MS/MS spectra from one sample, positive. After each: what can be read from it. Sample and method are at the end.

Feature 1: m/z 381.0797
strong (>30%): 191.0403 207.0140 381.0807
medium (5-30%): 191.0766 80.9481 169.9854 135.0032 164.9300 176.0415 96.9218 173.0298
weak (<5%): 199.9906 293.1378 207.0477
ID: Unassigned. Retention time: 21 s.

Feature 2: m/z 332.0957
strong (>30%): 314.0851 [C11H17NNaO8+ (loss of H2O)] 332.0952 [C11H19NNaO9+ precursor]
medium (5-30%): 296.0740 181.0097 272.0745 [C9H15NNaO7+ (loss of C2H4O2)] 226.0692 [C8H13NNaO5+] 214.0063 202.9919 199.9906 191.0402 143.0315 [C4H8NaO4+] 180.9040 203.0339 252.0847 [C10H15NNaO5+ (loss of CH4O4)]
ID: Formula C11H19NO9, ion [M+Na]+. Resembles N-acetylneuraminate (CC(=O)NC1C(O)CC(O)(C(=O)O)OC1C(O)C(O)CO) but not peak for peak; possibly an isomer. Compound class: Organic oxygen compounds > Organooxygen compounds. Retention time: 22 s.

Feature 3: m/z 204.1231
strong (>30%): 85.0285 [C4H5O2+] 204.1224 [C9H18NO4+ precursor]
medium (5-30%): 60.0812 [C3H10N+] 145.0495 [C6H9O4+ (loss of C3H9N)]
weak (<5%): 144.1019
ID: The ion is C9H18NO4+. Likely class: Carboxylic acids and derivatives. Confidence 1.00. Retention time: 23 s.

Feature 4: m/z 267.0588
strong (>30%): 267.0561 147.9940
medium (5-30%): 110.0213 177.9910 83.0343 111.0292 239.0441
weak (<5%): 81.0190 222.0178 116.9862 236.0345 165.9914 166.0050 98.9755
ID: No confident match or formula. Retention time: 24 s.

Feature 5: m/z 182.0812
strong (>30%): 136.0757 [C8H10NO+ (loss of CH2O2)] 165.0547 [C9H9O3+ (loss of NH3)] 123.0441 [C7H7O2+ (loss of C2H5NO)]
medium (5-30%): 119.0492 [C8H7O+ (loss of CH5NO2)] 147.0441 [C9H7O2+ (loss of H2O + NH3)] 91.0542 [C7H7+ (loss of C2H5NO3)]
weak (<5%): 182.0811 [C9H12NO3+ precursor]
ID: Level 2: Tyrosine | C9H11NO3 | [M+H]+ | NC(Cc1ccc(O)cc1)C(=O)O Regioisomers cannot be ruled out by MS2. Compound class: Organic acids and derivatives > Carboxylic acids and derivatives. Retention time: 25 s.

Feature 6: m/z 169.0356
strong (>30%): 169.0357 [C5H5N4O3+ precursor]
medium (5-30%): 141.0407 [C4H5N4O2+ (loss of CO)] 126.0298 [C4H4N3O2+ (loss of HNCO)] 152.0091 151.0479
weak (<5%): 98.0349 [C3H4N3O+ (loss of C2HNO2)] 152.0314 70.0402 144.0405 84.9597 152.0709 99.0188 [C3H3N2O2+ (loss of C2H2N2O)]
ID: Neutral formula C5H4N4O3 ([M+H]+); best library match Uric acid, SMILES c1(=O)[nH]c2[nH]c(=O)[nH]c(=O)c2[nH]1. (Organoheterocyclic compounds / Imidazopyrimidines). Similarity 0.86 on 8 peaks. Retention time: 26 s.

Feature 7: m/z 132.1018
strong (>30%): 90.0550 [C3H8NO2+ (loss of C3H6)] 86.0965 [C5H12N+ (loss of CH2O2)]
weak (<5%): 90.9032 87.0553
ID: Ion C6H14NO2+, likely [M+H]+ of C6H13NO2; structure open. Likely class: Carboxylic acids and derivatives. Confidence 0.97. Retention time: 26 s.
Possible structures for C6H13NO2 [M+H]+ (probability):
  2-(propan-2-ylamino)propanoic acid, CC(C)NC(C)C(=O)O: 5%
  Leucine, CC(C)CC(N)C(=O)O: 5%
  none of these: 90%

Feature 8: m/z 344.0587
strong (>30%): 344.0594 [C11H15NNaO10+ precursor] 170.0424 [C5H9NNaO4+] 215.0163 [C6H8NaO7+] 152.0319 [C5H7NNaO3+]
weak (<5%): 325.9100 197.0052 [C6H6NaO6+] 284.0378 [C9H11NNaO8+ (loss of C2H4O2)] 217.9184 65.9198
ID: Ion C11H15NNaO10+, likely [M+Na]+ of C11H15NO10; structure open. Likely class: Carboxylic acids and derivatives. Confidence 0.97. Retention time: 26 s.
Possible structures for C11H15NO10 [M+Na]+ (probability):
  O=C(O)CCC(NC(=O)CC(O)(CC(=O)O)C(=O)O)C(=O)O: 16%
  O=C(O)CCC(NC(=O)C(O)(CC(=O)O)CC(=O)O)C(=O)O: 5%
  NC(CCC(=O)OC(CC(=O)O)(CC(=O)O)C(=O)O)C(=O)O: 5%
  NC(CCC(=O)O)C(=O)OC(CC(=O)O)(CC(=O)O)C(=O)O: 4%
  none of these: 70%

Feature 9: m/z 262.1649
strong (>30%): 85.0285 [C4H5O2+] 262.1651 [C12H24NO5+ precursor]
medium (5-30%): 145.0495 [C6H9O4+] 60.0812 [C3H10N+]
weak (<5%): 144.1020 [C7H14NO2+] 59.0496 [C3H7O+] 136.0757 185.0809 216.0327
ID: Level 3: CAR 5:0;O | C12H23NO5 | [M+H]+. The places of the oxygens and of any double bond are not determined. Retention time: 27 s.

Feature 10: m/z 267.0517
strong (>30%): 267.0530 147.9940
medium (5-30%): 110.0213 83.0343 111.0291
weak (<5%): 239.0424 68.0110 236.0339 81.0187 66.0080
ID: Unassigned. Retention time: 28 s.

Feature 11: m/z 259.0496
strong (>30%): 144.0226 [C4H6N3OS+] 126.0121 [C4H4N3S+]
medium (5-30%): 116.0277 [C3H6N3S+] 259.0496 [C8H11N4O4S+ precursor] 125.0042 74.0239 [C2H4NO2+] 156.0226 [C5H6N3OS+]
weak (<5%): 99.0012
ID: Ion C8H11N4O4S+, likely [M+H]+ of C8H10N4O4S; structure open. Confidence 0.95. Retention time: 28 s.
Possible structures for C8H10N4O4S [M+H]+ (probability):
  CON=C(C(=O)NCC(=O)O)c1csc(N)n1 (in silico): 20%
  Nc1nc(C(C=O)=NOCC(N)C(=O)O)cs1: 4%
  none of these: 76%

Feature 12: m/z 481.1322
strong (>30%): 86.0965 [C5H12N+] 167.0274 [C7H7N2OS+]
medium (5-30%): 125.0042 [C4H3N3S+•] 140.0164 [C6H6NOS+] 156.0226 [C5H6N3OS+] 139.0324 [C6H7N2S+] 112.0215 [C5H6NS+] 324.0583 [C12H14N5O2S2+] 126.0120 [C4H4N3S+] 211.0291 244.0653 [C11H10N5S+] 277.0206 241.0390 249.0262
ID: The ion is C19H25N6O5S2+. Likely class: Lactams. Confidence 1.00. Retention time: 32 s.
Possible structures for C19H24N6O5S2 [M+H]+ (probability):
  CON=C(C(=O)NC1C(=O)N2C(C(=O)[O-])C(C[N+]3(C)CCCC3)=CSC12)c1csc(N)n1: 30%
  none of these: 70%

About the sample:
Organism or sample type: Homo sapiens
Instrument: Q Exactive
Preparation in this study: Positive mode LC-MS/MS on Q Exactive with C8, C18 or polar C18 columns.
Sample metadata: method: positive mode, polar C18 column, Q Exactive
Data set: HIV-Associated Neurocognitive Disorder Column Test
Accession: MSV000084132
